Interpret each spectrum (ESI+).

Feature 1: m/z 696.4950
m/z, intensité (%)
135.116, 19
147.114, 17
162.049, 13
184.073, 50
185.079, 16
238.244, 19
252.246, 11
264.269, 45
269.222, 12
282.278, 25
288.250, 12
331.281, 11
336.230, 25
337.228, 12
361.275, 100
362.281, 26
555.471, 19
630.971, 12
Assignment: Best ion formula, uncertain: C39H71NO7P+. Class: Glycerophospholipids. RT 773 s.
Fragment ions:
282.278: C18H36NO+
264.269: C18H34N+
184.073: C5H15NO4P+
135.116: C10H15+

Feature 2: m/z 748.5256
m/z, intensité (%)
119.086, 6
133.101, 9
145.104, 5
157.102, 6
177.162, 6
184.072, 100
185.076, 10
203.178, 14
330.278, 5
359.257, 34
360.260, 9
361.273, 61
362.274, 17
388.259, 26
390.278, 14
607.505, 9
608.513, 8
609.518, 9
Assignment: Ion formula C43H75NO7P+; adduct and structure open. Class: Glycerophospholipids. RT 785 s.
Fragment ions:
388.259: C20H39NO4P+
361.273: C23H37O3+
359.257: C23H35O3+
330.278: C22H36NO+
184.072: C5H15NO4P+
157.102: C12H13+
133.101: C10H13+
119.086: C9H11+

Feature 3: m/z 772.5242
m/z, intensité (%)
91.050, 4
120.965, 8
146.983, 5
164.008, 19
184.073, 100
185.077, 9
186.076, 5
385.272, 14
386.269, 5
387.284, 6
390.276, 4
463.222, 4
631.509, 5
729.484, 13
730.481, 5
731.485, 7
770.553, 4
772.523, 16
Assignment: Ion formula C43H76NNaO7P+; adduct and structure open. Class: Glycerophospholipids. Another ion of the same compound would help confirm this. RT 810 s.
Fragment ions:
730.481: C40H70NNaO7P+
729.484: C41H71NaO7P+
387.284: C23H40NaO3+
386.269: C24H36NO3+
164.008: C2H8NNaO4P+

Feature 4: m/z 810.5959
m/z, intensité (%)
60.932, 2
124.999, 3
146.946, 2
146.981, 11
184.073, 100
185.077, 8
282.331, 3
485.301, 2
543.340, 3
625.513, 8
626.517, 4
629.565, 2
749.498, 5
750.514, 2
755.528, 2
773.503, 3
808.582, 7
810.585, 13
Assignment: Likely formula C46H84NO8P ([M+H]+, ion C46H85NO8P+). Class: Glycerophospholipids. RT 851 s.
Fragment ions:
626.517: C40H68NO4+
625.513: C34H74O7P+
184.073: C5H15NO4P+

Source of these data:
Sample origin: Mus musculus
Instrument: maXis
Preparation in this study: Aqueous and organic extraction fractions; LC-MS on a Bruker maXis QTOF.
Extract: aqueous
Study: Mouse dataset
Accession: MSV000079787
